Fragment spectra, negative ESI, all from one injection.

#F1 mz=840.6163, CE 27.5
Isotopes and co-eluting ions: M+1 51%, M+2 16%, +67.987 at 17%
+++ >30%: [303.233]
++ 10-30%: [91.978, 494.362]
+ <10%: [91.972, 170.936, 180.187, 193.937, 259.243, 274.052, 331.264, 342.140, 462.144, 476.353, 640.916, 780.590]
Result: Likely formula C46H86NO7P ([M+HCOO]-, ion C47H87NO9P-). Confidence 0.95. Eluted at 736 s.
Peak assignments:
- 259.243 C19H31-
- 303.233 C20H31O2-
- 331.264 C22H35O2-
- 476.353 C25H51NO5P-
- 494.362 C25H53NO6P-
- 780.590 C45H83NO7P- loss of C2H4O2

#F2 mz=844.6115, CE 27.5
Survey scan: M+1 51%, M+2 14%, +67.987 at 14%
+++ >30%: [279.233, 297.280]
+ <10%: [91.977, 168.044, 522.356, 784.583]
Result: Lipid: PC 18:2_19:0 (C45H86NO8P, [M+HCOO]-). Chain lengths come from the fragments; sn-positions and double-bond positions are open. Eluted at 756 s.
Peak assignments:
- 279.233 C18H31O2-
- 297.280 C19H37O2-
- 784.583 C44H83NO8P- loss of C2H4O2

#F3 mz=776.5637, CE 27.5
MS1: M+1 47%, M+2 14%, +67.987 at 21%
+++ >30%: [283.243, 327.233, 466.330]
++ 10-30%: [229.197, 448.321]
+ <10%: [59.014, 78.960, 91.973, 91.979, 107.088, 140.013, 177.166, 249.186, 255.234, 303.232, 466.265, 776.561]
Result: Ion formula C45H79NO7P-; adduct and structure open. Confidence 1.00. Eluted at 735 s.
Peak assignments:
- 59.014 C2H3O2-
- 229.197 C17H25-
- 283.243 C21H31-
- 303.232 C20H31O2-
- 448.321 C23H47NO5P-
- 466.330 C23H49NO6P-
- 776.561 C45H79NO7P- (precursor)

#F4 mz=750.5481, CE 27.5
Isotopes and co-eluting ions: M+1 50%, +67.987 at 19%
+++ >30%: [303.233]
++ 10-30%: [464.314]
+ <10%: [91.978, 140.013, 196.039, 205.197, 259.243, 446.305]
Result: Likely formula C43H78NO7P ([M-H]-, ion C43H77NO7P-). Confidence 1.00. Eluted at 738 s.
Peak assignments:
- 259.243 C19H31-
- 303.233 C20H31O2-
- 446.305 C23H45NO5P-
- 464.314 C23H47NO6P-

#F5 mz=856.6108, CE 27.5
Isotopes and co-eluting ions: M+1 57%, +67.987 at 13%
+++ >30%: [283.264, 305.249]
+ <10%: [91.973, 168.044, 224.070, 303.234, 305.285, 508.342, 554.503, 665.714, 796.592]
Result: Lipid: PC 18:0_20:3 (C46H86NO8P, [M+HCOO]-). Double-bond positions are not determined. Eluted at 741 s.
Peak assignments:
- 283.264 C18H35O2-
- 305.249 C20H33O2-
- 508.342 C25H51NO7P-
- 796.592 C45H83NO8P- loss of C2H4O2

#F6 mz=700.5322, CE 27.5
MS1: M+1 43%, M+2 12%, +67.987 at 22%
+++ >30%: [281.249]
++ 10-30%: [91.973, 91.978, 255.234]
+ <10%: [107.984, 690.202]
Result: Likely formula C39H76NO7P ([M-H]-, ion C39H75NO7P-). Confidence 0.96. Eluted at 736 s.
Peak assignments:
- 255.234 C16H31O2-
- 281.249 C18H33O2-

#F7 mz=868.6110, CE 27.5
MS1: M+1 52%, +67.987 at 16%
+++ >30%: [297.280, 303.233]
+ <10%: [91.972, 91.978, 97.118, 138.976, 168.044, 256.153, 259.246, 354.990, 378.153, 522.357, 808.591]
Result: PC 19:0_20:4, C47H86NO8P, [M+HCOO]-; phosphatidylcholine by its class-specific fragments. Double-bond positions are not determined. Eluted at 735 s.
Peak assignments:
- 259.246 C19H31-
- 297.280 C19H37O2-
- 303.233 C20H31O2-
- 522.357 C26H53NO7P-
- 808.591 C46H83NO8P- loss of C2H4O2

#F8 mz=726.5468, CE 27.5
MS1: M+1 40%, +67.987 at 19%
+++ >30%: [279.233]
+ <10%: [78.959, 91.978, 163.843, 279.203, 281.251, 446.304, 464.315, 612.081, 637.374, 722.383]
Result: Likely formula C41H78NO7P ([M-H]-, ion C41H77NO7P-). Confidence 0.98. Eluted at 762 s.
Peak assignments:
- 279.233 C18H31O2-
- 281.251 C18H33O2-
- 446.304 C23H45NO5P-
- 464.315 C23H47NO6P-

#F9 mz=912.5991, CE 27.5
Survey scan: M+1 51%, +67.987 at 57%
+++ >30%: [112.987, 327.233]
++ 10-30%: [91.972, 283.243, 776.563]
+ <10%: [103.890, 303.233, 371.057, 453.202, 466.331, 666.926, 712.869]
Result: Ion formula C47H88NNaO12P-; adduct and structure open. This ion alone may not settle the call. Confidence 0.95. Eluted at 738 s.
Peak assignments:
- 112.987 C4HO4-

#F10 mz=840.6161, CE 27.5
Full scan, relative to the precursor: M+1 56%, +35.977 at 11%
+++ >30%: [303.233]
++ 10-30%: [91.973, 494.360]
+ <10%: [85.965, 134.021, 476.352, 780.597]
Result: Likely formula C46H86NO7P ([M+HCOO]-, ion C47H87NO9P-). Confidence 0.96. Eluted at 759 s.
Peak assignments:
- 303.233 C20H31O2-
- 476.352 C25H51NO5P-
- 494.360 C25H53NO6P-
- 780.597 C45H83NO7P- loss of C2H4O2

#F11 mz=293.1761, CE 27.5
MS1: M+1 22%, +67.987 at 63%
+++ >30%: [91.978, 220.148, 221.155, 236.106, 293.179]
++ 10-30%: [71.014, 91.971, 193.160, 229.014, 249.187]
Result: Likely formula C17H26O4 ([M-H]-, ion C17H25O4-). Confidence 0.95. Eluted at 745 s.
Peak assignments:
- 71.014 C3H3O2-
- 193.160 C13H21O- loss of C4H4O3
- 220.148 C14H20O2-•
- 221.155 C14H21O2- loss of C3H4O2
- 236.106 C13H16O4-•
- 249.187 C16H25O2- loss of CO2
- 293.179 C17H25O4- (precursor)
Structure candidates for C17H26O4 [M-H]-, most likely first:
- CC(C)(C)C1=CC(O)(CCC(=O)O)C=C(C(C)(C)C)C1=O, p=0.18
- CCOC(=O)C1=CC(O)(C(C)(C)C)C(=O)C(C(C)(C)C)=C1, p=0.04
- (3,5-ditert-butyl-4-hydroxyphenyl) 3-hydroxypropanoate, CC(C)(C)c1cc(OC(=O)CCO)cc(C(C)(C)C)c1O, p=0.04
- not listed, p=0.74

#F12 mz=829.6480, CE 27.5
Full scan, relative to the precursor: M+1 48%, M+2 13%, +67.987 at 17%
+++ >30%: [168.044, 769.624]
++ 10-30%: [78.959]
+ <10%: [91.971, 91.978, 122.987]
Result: sphingomyelin; SM 40:2;O2; C45H89N2O6P; [M+HCOO]-. Eluted at 759 s.
Peak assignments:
- 78.959 O3P-
- 168.044 C4H11NO4P-
- 769.624 C44H86N2O6P- loss of C2H4O2

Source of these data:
Sample origin: Mus musculus
Instrument: Thermo Q Exactive Orbitrap
Treatment: vehicle
Medium: control diet
Material: blood plasma
Sample: sample source: Plasma
Dataset: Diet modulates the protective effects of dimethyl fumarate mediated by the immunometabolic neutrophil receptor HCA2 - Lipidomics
